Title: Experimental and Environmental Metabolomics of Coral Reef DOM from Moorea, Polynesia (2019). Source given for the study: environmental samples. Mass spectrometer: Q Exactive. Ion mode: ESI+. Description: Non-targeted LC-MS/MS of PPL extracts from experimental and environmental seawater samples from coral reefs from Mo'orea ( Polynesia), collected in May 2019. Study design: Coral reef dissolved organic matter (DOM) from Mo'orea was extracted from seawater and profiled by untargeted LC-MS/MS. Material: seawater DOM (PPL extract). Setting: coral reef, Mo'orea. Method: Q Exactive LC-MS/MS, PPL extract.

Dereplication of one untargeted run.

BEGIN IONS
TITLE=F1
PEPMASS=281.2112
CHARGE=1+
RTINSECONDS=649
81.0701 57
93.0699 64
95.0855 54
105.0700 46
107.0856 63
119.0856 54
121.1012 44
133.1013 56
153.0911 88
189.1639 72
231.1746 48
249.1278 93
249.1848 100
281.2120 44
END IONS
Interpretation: Ion formula C17H29O3+; adduct and structure open.
Peaks:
  281.2120: precursor
  249.1848: C16H25O2+
  231.1746: C16H23O+
  189.1639: C14H21+
  153.0911: C9H13O2+
  133.1013: C10H13+
  119.0856: C9H11+
  107.0856: C8H11+
  105.0700: C8H9+
  95.0855: C7H11+
  93.0699: C7H9+
  81.0701: C6H9+

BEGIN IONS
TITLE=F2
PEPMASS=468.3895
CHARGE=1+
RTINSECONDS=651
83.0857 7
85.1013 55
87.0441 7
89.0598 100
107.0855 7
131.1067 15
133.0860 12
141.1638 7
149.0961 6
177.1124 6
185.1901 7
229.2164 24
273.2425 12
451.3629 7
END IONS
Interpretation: Ion C24H54NO7+, likely [M+NH4]+ of C24H50O7; structure open. Likely class: Organooxygen compounds.
Peaks:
  451.3629: C24H51O7+
  229.2164: C14H29O2+
  185.1901: C12H25O+
  149.0961: C10H13O+
  141.1638: C10H21+
  131.1067: C7H15O2+
  107.0855: C8H11+
  87.0441: C4H7O2+
  85.1013: C6H13+
  83.0857: C6H11+

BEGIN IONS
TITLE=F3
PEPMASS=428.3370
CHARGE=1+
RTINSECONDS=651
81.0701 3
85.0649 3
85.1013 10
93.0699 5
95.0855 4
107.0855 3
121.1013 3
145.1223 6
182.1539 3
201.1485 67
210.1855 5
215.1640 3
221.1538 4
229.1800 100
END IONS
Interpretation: Best ion formula, uncertain: C24H46NO5+.
Peaks:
  229.1800: C13H25O3+
  210.1855: C13H24NO+
  201.1485: C11H21O3+
  145.1223: C8H17O2+
  93.0699: C7H9+
  85.1013: C6H13+

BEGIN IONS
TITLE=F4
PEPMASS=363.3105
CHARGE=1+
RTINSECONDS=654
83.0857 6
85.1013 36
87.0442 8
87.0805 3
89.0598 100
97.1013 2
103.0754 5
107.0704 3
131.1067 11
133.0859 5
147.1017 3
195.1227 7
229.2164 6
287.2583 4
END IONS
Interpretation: Ion C20H43O5+, likely [M+H]+ of C20H42O5; structure open.
Peaks:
  229.2164: C14H29O2+
  195.1227: C8H19O5+
  131.1067: C7H15O2+
  103.0754: C5H11O2+
  87.0442: C4H7O2+
  85.1013: C6H13+
  83.0857: C6H11+

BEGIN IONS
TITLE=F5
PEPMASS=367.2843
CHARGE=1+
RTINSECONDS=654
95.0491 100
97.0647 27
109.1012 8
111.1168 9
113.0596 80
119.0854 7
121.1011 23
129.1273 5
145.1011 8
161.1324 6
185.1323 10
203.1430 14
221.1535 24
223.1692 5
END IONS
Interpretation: Ion formula C22H39O4+; adduct and structure open.
Peaks:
  223.1692: C14H23O2+
  221.1535: C14H21O2+
  185.1323: C14H17+
  161.1324: C12H17+
  145.1011: C11H13+
  129.1273: C8H17O+
  119.0854: C9H11+
  113.0596: C6H9O2+
  111.1168: C8H15+
  109.1012: C8H13+
  97.0647: C6H9O+
  95.0491: C6H7O+

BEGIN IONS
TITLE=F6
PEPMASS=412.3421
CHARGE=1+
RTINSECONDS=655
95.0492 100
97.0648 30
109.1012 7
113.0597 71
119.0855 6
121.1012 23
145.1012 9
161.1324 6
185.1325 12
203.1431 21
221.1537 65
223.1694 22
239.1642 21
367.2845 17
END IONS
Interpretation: Ion formula C24H46NO4+; adduct and structure open.
Peaks:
  367.2845: C22H39O4+
  239.1642: C14H23O3+
  223.1694: C14H23O2+
  221.1537: C14H21O2+
  203.1431: C14H19O+
  185.1325: C14H17+
  161.1324: C12H17+
  145.1012: C11H13+
  119.0855: C9H11+
  113.0597: C6H9O2+
  109.1012: C8H13+
  97.0648: C6H9O+
  95.0492: C6H7O+

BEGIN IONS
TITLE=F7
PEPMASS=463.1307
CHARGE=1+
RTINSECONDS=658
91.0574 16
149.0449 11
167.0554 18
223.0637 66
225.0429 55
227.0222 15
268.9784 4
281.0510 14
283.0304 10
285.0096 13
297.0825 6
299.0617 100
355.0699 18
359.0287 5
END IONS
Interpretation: C23H25F3N2O5S, [M+H-2H2O]+, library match (level 2). SMILES CC1CN(c2ccc(OC(F)(F)F)cc2)CC(C)N1S(=O)(=O)c1cccc2c1CC(C(=O)O)C2 Regioisomers cannot be ruled out by MS2.
Peaks:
  355.0699: C19H10F3N2O2+
  299.0617: C16H13NO3S+•
  297.0825: C20H10FN2+
  283.0304: C15H9NO3S+•
  91.0574: C4H11S+

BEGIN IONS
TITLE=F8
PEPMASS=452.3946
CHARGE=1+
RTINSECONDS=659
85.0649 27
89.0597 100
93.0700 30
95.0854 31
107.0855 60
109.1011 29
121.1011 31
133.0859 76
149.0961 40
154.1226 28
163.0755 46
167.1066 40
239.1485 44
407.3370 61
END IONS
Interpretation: Ion formula C24H54NO6+; adduct and structure open.
Peaks:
  407.3370: C22H47O6+
  239.1485: C10H23O6+
  167.1066: C10H15O2+
  154.1226: C9H16NO+
  149.0961: C10H13O+
  109.1011: C8H13+
  107.0855: C8H11+
  95.0854: C7H11+
  93.0700: C7H9+
  85.0649: C5H9O+

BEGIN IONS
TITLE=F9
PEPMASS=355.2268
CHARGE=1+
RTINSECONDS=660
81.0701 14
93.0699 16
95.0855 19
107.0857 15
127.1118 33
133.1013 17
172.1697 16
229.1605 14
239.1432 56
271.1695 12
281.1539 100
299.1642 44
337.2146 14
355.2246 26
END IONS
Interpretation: Ion formula C23H31O3+; adduct and structure open.
Peaks:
  355.2246: precursor
  299.1642: C19H23O3+
  281.1539: C19H21O2+
  271.1695: C18H23O2+
  239.1432: C17H19O+
  133.1013: C10H13+
  127.1118: C8H15O+
  107.0857: C8H11+
  95.0855: C7H11+
  93.0699: C7H9+
  81.0701: C6H9+

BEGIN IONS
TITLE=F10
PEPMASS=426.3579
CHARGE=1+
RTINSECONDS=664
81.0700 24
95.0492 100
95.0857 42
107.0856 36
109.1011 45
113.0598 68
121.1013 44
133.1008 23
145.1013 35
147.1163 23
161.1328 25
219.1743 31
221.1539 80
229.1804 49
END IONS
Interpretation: Ion formula C25H48NO4+; adduct and structure open.
Peaks:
  229.1804: C13H25O3+
  221.1539: C14H21O2+
  219.1743: C15H23O+
  161.1328: C12H17+
  147.1163: C11H15+
  145.1013: C11H13+
  133.1008: C10H13+
  113.0598: C6H9O2+
  109.1011: C8H13+
  107.0856: C8H11+
  95.0857: C7H11+
  95.0492: C6H7O+
  81.0700: C6H9+

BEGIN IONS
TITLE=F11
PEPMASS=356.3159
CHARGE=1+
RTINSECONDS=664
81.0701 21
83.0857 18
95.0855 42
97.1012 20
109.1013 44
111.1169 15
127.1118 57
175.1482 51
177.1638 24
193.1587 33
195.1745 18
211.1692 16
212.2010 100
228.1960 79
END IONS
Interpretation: Ion formula C21H42NO3+; adduct and structure open.
Peaks:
  228.1960: C13H26NO2+
  212.2010: C13H26NO+
  211.1692: C13H23O2+
  195.1745: C13H23O+
  193.1587: C13H21O+
  177.1638: C13H21+
  175.1482: C13H19+
  127.1118: C8H15O+
  111.1169: C8H15+
  109.1013: C8H13+
  97.1012: C7H13+
  95.0855: C7H11+
  83.0857: C6H11+
  81.0701: C6H9+

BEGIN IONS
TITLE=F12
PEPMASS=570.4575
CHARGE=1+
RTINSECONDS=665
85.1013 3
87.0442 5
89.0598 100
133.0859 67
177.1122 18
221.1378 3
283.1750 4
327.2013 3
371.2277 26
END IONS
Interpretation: Ion C29H64NO9+, likely [M+NH4]+ of C29H60O9; structure open.
Chance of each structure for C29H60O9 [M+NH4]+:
  CCCCCCCCCCCC(C)OCCOCCOCCOCCOCCOCCOCCOCCO: 0.26
  CCCCCCCCCCCCCOCCOCCOCCOCCOCCOCCOCCOCCO: 0.14
  CCCCCCCCCCC(CC)OCCOCCOCCOCCOCCOCCOCCOCCO (in silico): 0.04
  CCCCCCC(CCCCCC)OCCOCCOCCOCCOCCOCCOCCOCCO (in silico): 0.03
  not listed: 0.53
Peaks:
  371.2277: C16H35O9+
  177.1122: C8H17O4+
  133.0859: C6H13O3+
  89.0598: C4H9O2+
  87.0442: C4H7O2+

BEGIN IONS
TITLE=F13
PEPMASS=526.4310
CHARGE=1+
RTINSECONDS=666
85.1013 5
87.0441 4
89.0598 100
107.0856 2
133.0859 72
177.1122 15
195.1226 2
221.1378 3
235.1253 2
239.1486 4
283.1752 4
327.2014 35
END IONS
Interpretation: Ion C27H60NO8+, likely [M+NH4]+ of C27H56O8; structure open.
Chance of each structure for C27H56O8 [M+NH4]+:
  CCCCCCCCCCCCCOCCOCCOCCOCCOCCOCCOCCO: 0.19
  CCCCCCCCCCCC(C)OCCOCCOCCOCCOCCOCCOCCO (in silico): 0.10
  not listed: 0.71
Peaks:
  327.2014: C14H31O8+
  283.1752: C12H27O7+
  85.1013: C6H13+

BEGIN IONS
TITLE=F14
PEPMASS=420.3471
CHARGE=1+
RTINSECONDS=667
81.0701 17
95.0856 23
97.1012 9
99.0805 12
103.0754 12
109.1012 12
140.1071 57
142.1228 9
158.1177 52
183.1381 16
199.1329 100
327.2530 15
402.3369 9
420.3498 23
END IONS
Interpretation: Ion C26H46NO3+, likely [M+H]+ of C26H45NO3; structure open.
Peaks:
  420.3498: precursor
  402.3369: C26H44NO2+
  199.1329: C11H19O3+
  183.1381: C11H19O2+
  158.1177: C8H16NO2+
  142.1228: C8H16NO+
  140.1071: C8H14NO+
  109.1012: C8H13+
  103.0754: C5H11O2+
  99.0805: C6H11O+
  97.1012: C7H13+
  95.0856: C7H11+
  81.0701: C6H9+

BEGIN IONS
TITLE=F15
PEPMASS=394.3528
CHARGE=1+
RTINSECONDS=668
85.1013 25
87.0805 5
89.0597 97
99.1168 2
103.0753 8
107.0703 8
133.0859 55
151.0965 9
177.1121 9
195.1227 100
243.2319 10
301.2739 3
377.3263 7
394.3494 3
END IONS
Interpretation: Ion C21H48NO5+, likely [M+NH4]+ of C21H44O5; structure open.
Chance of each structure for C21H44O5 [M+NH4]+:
  2-[2-[2-(2-tridecoxyethoxy)ethoxy]ethoxy]ethanol, CCCCCCCCCCCCCOCCOCCOCCOCCO: 0.13
  2-[2-[2-(2-tridecan-7-yloxyethoxy)ethoxy]ethoxy]ethanol, CCCCCCC(CCCCCC)OCCOCCOCCOCCO: 0.06
  CCCCCCCCCCCC(C)OCCOCCOCCOCCO (in silico): 0.04
  not listed: 0.77
Peaks:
  394.3494: precursor
  377.3263: C21H45O5+
  195.1227: C8H19O5+
  151.0965: C6H15O4+
  107.0703: C4H11O3+
  103.0753: C5H11O2+
  87.0805: C5H11O+
  85.1013: C6H13+

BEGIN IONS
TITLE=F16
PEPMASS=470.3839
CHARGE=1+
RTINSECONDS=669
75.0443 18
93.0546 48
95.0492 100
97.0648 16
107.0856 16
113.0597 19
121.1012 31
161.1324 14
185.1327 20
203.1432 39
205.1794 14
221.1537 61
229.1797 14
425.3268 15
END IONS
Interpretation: Ion formula C27H52NO5+; adduct and structure open.
Peaks:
  425.3268: C25H45O5+
  229.1797: C13H25O3+
  221.1537: C14H21O2+
  205.1794: C11H25O3+
  203.1432: C14H19O+
  185.1327: C14H17+
  161.1324: C12H17+
  113.0597: C6H9O2+
  107.0856: C8H11+
  97.0648: C6H9O+
  95.0492: C6H7O+
  93.0546: C3H9O3+
  75.0443: C3H7O2+

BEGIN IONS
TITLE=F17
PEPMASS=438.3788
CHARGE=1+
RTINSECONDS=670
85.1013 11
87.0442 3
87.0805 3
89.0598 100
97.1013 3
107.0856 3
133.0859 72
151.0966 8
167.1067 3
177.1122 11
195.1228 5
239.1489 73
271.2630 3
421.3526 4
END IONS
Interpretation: Ion C23H52NO6+, likely [M+NH4]+ of C23H48O6; structure open.
Chance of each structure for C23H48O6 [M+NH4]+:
  2-[2-[2-[2-(2-tridecoxyethoxy)ethoxy]ethoxy]ethoxy]ethanol, CCCCCCCCCCCCCOCCOCCOCCOCCOCCO: 0.22
  CCCCCCCCCCCC(C)OCCOCCOCCOCCOCCO (in silico): 0.05
  not listed: 0.73
Peaks:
  421.3526: C23H49O6+
  239.1489: C10H23O6+
  195.1228: C8H19O5+
  151.0966: C6H15O4+
  85.1013: C6H13+

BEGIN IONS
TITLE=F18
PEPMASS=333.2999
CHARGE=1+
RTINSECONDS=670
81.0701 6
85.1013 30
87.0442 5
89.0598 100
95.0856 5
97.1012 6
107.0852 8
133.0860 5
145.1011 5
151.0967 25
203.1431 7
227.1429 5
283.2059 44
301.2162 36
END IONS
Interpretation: Ion formula C19H41O4+; adduct and structure open. Possibly formed in the source.
Peaks:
  151.0967: C6H15O4+
  107.0852: C8H11+
  97.1012: C7H13+
  95.0856: C7H11+
  87.0442: C4H7O2+
  85.1013: C6H13+
  81.0701: C6H9+

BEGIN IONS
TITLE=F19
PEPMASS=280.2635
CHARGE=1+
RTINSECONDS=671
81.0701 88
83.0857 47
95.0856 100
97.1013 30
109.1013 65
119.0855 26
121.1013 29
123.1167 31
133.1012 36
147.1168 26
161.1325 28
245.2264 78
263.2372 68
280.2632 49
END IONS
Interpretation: Ion formula C18H34NO+; adduct and structure open. Likely class: Fatty Acyls.
Peaks:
  280.2632: precursor
  263.2372: C18H31O+
  245.2264: C18H29+
  147.1168: C11H15+
  133.1012: C10H13+
  123.1167: C9H15+
  119.0855: C9H11+
  109.1013: C8H13+
  97.1013: C7H13+
  95.0856: C7H11+
  83.0857: C6H11+
  81.0701: C6H9+

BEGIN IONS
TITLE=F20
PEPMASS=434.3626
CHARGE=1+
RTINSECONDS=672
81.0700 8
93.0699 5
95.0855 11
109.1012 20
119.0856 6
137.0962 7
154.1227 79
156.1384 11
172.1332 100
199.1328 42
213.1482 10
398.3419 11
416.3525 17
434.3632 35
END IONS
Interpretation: Ion formula C27H48NO3+; adduct and structure open.
Peaks:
  434.3632: precursor
  416.3525: C27H46NO2+
  398.3419: C27H44NO+
  213.1482: C12H21O3+
  199.1328: C11H19O3+
  172.1332: C9H18NO2+
  156.1384: C9H18NO+
  154.1227: C9H16NO+
  137.0962: C9H13O+
  119.0856: C9H11+
  109.1012: C8H13+
  95.0855: C7H11+
  93.0699: C7H9+
  81.0700: C6H9+

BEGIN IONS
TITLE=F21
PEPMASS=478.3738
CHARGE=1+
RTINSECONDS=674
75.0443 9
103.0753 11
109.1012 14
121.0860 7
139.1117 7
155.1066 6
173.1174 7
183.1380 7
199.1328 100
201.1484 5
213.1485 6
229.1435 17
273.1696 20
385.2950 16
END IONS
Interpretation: Ion C25H52NO7+, likely [M+NH4]+ of C25H48O7; structure open.
Peaks:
  385.2950: C22H41O5+
  229.1435: C12H21O4+
  213.1485: C12H21O3+
  201.1484: C11H21O3+
  199.1328: C11H19O3+
  183.1380: C11H19O2+
  173.1174: C9H17O3+
  155.1066: C9H15O2+
  139.1117: C9H15O+
  109.1012: C8H13+
  103.0753: C5H11O2+
  75.0443: C3H7O2+

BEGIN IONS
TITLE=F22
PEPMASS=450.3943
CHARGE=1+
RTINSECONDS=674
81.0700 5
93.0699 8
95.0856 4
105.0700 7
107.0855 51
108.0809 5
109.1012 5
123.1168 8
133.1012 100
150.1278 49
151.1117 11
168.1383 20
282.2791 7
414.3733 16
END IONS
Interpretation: Ion C28H52NO3+, likely [M+H]+ of C28H51NO3; structure open.
Peaks:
  414.3733: C28H48NO+
  282.2791: C18H36NO+
  168.1383: C10H18NO+
  151.1117: C10H15O+
  150.1278: C10H16N+
  133.1012: C10H13+
  123.1168: C9H15+
  109.1012: C8H13+
  108.0809: C7H10N+
  107.0855: C8H11+
  105.0700: C8H9+
  95.0856: C7H11+
  93.0699: C7H9+
  81.0700: C6H9+

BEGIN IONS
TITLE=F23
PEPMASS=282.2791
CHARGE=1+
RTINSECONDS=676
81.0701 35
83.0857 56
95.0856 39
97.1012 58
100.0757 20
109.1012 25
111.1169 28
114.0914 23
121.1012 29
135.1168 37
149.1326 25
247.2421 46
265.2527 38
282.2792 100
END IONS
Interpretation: Ion formula C18H36NO+; adduct and structure open. Likely class: Fatty Acyls. Possibly formed in the source.
Peaks:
  282.2792: precursor
  265.2527: C18H33O+
  247.2421: C18H31+
  149.1326: C11H17+
  135.1168: C10H15+
  114.0914: C6H12NO+
  111.1169: C8H15+
  109.1012: C8H13+
  100.0757: C5H10NO+
  97.1012: C7H13+
  95.0856: C7H11+
  83.0857: C6H11+
  81.0701: C6H9+

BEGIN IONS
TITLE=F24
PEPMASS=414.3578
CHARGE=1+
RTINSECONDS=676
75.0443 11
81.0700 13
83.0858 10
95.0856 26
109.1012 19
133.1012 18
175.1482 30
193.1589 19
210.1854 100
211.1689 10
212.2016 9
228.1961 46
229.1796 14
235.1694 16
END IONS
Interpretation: Best ion formula, uncertain: C24H48NO4+.
Peaks:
  229.1796: C13H25O3+
  228.1961: C13H26NO2+
  212.2016: C13H26NO+
  211.1689: C13H23O2+
  210.1854: C13H24NO+
  193.1589: C13H21O+
  175.1482: C13H19+
  133.1012: C10H13+
  109.1012: C8H13+
  95.0856: C7H11+
  83.0858: C6H11+
  81.0700: C6H9+
  75.0443: C3H7O2+

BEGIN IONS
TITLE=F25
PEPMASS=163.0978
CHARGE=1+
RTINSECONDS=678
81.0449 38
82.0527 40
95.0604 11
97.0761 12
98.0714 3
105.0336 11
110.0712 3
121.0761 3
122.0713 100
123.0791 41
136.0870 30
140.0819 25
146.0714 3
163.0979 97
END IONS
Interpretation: Ion formula C8H11N4+; adduct and structure open.
Peaks:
  163.0979: precursor
  136.0870: C7H10N3+
  123.0791: C6H9N3+•
  122.0713: C6H8N3+
  97.0761: C5H9N2+
  95.0604: C5H7N2+
  81.0449: C4H5N2+

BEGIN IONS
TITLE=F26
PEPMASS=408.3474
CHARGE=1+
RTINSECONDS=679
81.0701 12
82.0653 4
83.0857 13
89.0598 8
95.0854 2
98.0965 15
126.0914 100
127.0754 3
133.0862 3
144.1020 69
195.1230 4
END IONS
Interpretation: Ion C25H46NO3+, likely [M+H]+ of C25H45NO3; structure open.
Peaks:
  144.1020: C7H14NO2+
  126.0914: C7H12NO+
  98.0965: C6H12N+
  83.0857: C6H11+
  82.0653: C5H8N+
  81.0701: C6H9+

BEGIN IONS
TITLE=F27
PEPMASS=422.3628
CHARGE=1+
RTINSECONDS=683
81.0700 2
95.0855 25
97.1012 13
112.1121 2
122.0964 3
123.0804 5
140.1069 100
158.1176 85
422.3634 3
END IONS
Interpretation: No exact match. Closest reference: FA 18:1 amide of gamma-aminobutyric acid ([M+H]+ 368.3159), shifted by +54.0470 (+C4H6). Likely C26H47NO3, observed as [M+H]+. The link is tentative.
Peaks:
  422.3634: precursor
  158.1176: C8H16NO2+
  140.1069: C8H14NO+
  123.0804: C8H11O+
  97.1012: C7H13+
  95.0855: C7H11+
  81.0700: C6H9+

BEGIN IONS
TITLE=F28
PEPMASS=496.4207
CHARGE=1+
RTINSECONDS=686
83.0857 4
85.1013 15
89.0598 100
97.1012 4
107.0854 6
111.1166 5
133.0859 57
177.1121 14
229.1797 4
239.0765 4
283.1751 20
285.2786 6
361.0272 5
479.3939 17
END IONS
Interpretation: Ion C26H58NO7+, likely [M+NH4]+ of C26H54O7; structure open.
Chance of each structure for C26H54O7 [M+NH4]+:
  3,6,9,12,15,18-Hexaoxadotriacontan-1-ol, CCCCCCCCCCCCCCOCCOCCOCCOCCOCCOCCO: 0.56
  not listed: 0.44
Peaks:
  479.3939: C26H55O7+
  283.1751: C12H27O7+
  229.1797: C13H25O3+
  111.1166: C8H15+
  107.0854: C8H11+
  97.1012: C7H13+
  85.1013: C6H13+
  83.0857: C6H11+

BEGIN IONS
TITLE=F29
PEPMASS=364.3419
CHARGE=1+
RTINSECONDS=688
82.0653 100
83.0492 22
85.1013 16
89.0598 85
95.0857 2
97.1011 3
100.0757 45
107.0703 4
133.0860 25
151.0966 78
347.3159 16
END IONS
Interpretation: Ion formula C20H46NO4+; adduct and structure open.
Peaks:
  347.3159: C20H43O4+
  151.0966: C6H15O4+
  107.0703: C4H11O3+
  85.1013: C6H13+
  83.0492: C5H7O+

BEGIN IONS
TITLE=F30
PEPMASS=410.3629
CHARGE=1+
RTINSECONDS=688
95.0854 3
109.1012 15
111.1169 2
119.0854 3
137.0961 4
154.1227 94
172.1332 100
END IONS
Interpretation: Ion C25H48NO3+, likely [M+H]+ of C25H47NO3; structure open.
Chance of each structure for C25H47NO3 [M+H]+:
  CCCCCCCCCCCCCCCC(=O)NCC1(CC(=O)O)CCCCC1 (in silico): 0.15
  2-(hexadecanoylamino)-6-methyl-5-methylideneheptanoic acid, C=C(CCC(NC(=O)CCCCCCCCCCCCCCC)C(=O)O)C(C)C: 0.05
  not listed: 0.80
Peaks:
  172.1332: C9H18NO2+
  154.1227: C9H16NO+
  137.0961: C9H13O+
  109.1012: C8H13+

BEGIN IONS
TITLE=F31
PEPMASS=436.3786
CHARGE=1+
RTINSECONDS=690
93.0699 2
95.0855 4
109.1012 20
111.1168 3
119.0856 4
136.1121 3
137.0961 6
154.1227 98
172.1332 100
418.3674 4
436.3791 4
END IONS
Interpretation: Level 3: related to FA 18:1 amide of gamma-aminobutyric acid, with +C5H8 (+68.0626 Da). Formula C27H49NO3, [M+H]+. The link is tentative.
Peaks:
  436.3791: precursor
  172.1332: C9H18NO2+
  154.1227: C9H16NO+
  137.0961: C9H13O+
  109.1012: C8H13+
  95.0855: C7H11+
  93.0699: C7H9+

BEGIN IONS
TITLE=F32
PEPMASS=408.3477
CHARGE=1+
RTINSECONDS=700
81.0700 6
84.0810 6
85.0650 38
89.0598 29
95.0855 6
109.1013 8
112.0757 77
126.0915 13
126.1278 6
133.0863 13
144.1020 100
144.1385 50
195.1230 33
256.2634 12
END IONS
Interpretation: Ion formula C25H46NO3+; adduct and structure open.
Peaks:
  256.2634: C16H34NO+
  144.1385: C8H18NO+
  144.1020: C7H14NO2+
  126.1278: C8H16N+
  126.0915: C7H12NO+
  112.0757: C6H10NO+
  109.1013: C8H13+
  95.0855: C7H11+
  85.0650: C5H9O+
  84.0810: C5H10N+
  81.0700: C6H9+

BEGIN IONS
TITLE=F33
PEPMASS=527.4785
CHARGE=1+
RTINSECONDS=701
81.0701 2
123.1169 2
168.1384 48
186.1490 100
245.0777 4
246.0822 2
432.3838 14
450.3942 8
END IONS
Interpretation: Ion formula C31H63N2O4+; adduct and structure open. Likely class: Fatty Acyls.
Peaks:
  450.3942: C28H52NO3+
  432.3838: C28H50NO2+
  186.1490: C10H20NO2+
  168.1384: C10H18NO+
